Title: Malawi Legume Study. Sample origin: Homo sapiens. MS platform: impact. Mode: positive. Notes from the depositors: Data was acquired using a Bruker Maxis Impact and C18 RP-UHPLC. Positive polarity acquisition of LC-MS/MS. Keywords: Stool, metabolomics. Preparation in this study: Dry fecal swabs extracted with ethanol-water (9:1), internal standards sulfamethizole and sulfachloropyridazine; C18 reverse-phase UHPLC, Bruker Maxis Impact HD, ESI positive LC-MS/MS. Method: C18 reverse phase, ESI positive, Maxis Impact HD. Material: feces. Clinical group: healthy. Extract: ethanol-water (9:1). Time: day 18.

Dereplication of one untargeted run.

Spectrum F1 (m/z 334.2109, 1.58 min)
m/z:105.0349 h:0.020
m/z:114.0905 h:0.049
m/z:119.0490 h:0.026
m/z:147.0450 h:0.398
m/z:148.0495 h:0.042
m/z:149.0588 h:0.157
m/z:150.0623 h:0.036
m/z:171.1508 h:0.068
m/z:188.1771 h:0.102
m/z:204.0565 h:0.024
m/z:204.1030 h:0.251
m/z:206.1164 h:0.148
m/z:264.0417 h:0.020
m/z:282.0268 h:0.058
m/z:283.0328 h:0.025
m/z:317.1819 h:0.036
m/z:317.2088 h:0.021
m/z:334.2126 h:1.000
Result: C18H28N3O3+; most likely C18H27N3O3 as [M+H]+. No structure assigned. (p = 0.93).
Assigned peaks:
- 114.0905: C6H12NO+
- 119.0490: C8H7O+
- 147.0450: C9H7O2+
- 204.1030: C12H14NO2+
- 206.1164: C12H16NO2+
- 334.2126: C18H28N3O3+ precursor
Possible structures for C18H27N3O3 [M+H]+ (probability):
- CC(=O)NCCCNCCCCNC(=O)C=Cc1ccc(O)cc1 (in silico) 12%
- CC(=O)NCCCCNCCCNC(=O)C=Cc1ccc(O)cc1 (in silico) 7%
- other 81%

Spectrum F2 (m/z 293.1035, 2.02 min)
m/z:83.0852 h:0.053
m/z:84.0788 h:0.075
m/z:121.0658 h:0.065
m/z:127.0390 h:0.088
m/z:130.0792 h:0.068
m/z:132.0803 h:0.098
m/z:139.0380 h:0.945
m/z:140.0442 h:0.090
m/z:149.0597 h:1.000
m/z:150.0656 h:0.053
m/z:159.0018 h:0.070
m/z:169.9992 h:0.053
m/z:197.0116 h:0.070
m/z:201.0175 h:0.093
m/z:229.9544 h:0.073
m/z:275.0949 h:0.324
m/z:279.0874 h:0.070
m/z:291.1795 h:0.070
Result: C15H17O6+; most likely C15H16O6 as [M+H]+. No structure assigned. (p = 0.92).
Assigned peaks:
- 83.0852: C6H11+
- 121.0658: C8H9O+
- 127.0390: C6H7O3+
- 139.0380: C7H7O3+
- 149.0597: C9H9O2+
- 279.0874: C14H15O6+ (loss of CH2)
Possible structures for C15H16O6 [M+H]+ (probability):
- Oc1cc(O)c(CC(O)Cc2ccc(O)c(O)c2)c(O)c1 10%
- Oc1cc(O)cc(CC(O)Cc2c(O)cc(O)cc2O)c1 10%
- 2-[3-(2,4,6-trihydroxyphenyl)propyl]benzene-1,3,5-triol, Oc1cc(O)c(CCCc2c(O)cc(O)cc2O)c(O)c1 5%
- other 75%

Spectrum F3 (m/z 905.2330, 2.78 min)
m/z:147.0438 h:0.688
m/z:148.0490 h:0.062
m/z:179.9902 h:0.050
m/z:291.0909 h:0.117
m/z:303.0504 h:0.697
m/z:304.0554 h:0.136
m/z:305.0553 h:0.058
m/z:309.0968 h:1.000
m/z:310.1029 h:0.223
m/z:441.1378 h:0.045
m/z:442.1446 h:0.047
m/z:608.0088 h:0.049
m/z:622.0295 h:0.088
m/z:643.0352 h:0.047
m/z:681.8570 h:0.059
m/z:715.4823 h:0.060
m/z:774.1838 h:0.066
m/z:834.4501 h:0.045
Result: C41H45O23+; most likely C41H44O23 as [M+H]+. No structure assigned. Likely class: Flavonoids. (p = 0.92).
Assigned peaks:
- 147.0438: C9H7O2+
- 291.0909: C8H19O11+
- 303.0504: C15H11O7+
- 309.0968: C15H17O7+
- 441.1378: C20H25O11+

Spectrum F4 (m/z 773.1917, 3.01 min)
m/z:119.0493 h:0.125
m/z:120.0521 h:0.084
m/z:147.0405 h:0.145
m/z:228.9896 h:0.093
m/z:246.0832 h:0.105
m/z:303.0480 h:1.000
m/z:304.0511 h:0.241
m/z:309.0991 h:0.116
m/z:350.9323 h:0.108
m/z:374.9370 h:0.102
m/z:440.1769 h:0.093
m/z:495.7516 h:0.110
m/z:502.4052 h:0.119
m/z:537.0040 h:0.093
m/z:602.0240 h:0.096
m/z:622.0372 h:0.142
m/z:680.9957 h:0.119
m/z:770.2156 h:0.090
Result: Ion formula C36H37O19+; adduct and structure open. Likely class: Flavonoids. (p = 0.90).
Assigned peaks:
- 119.0493: C8H7O+
- 303.0480: C15H11O7+
- 309.0991: C15H17O7+
- 350.9323: C5H3O18+
Possible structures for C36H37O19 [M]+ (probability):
- O=C(C=Cc1ccc(O)cc1)OCC1OC(Oc2cc3c(OC4OC(CO)C(O)C(O)C4O)cc(O)cc3[o+]c2-c2cc(O)c(O)c(O)c2)C(O)C(O)C1O 7%
- Delphinidin 3-glucoside-5-(6-(E)-p-coumaroylglucoside), O=C(C=Cc1ccc(O)cc1)OCC1OC(Oc2cc(O)cc3[o+]c(-c4cc(O)c(O)c(O)c4)c(OC4OC(CO)C(O)C(O)C4O)cc23)C(O)C(O)C1O 3%
- other 90%

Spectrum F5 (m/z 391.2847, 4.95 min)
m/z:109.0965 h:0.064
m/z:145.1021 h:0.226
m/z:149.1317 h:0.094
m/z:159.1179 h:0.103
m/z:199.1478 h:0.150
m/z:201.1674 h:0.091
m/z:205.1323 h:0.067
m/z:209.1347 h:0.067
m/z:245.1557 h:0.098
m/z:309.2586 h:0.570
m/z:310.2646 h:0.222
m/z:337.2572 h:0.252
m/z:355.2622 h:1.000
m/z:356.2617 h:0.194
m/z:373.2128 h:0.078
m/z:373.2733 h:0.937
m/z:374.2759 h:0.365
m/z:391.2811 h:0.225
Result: C24H38O4, [M+H]+: 12-Ketolithocholic acid or an isomer (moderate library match). CC(CCC(=O)O)C1CCC2C3CCC4CC(O)CCC4(C)C3CC(=O)C12C. (Steroids and steroid derivatives).
Assigned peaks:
- 145.1021: C11H13+
- 149.1317: C11H17+
- 199.1478: C15H19+
- 245.1557: C16H21O2+
- 309.2586: C23H33+ (loss of CH6O4)
- 355.2622: C24H35O2+ (loss of 2 H2O)
- 373.2733: C24H37O3+ (loss of H2O)
- 391.2811: C24H39O4+ precursor
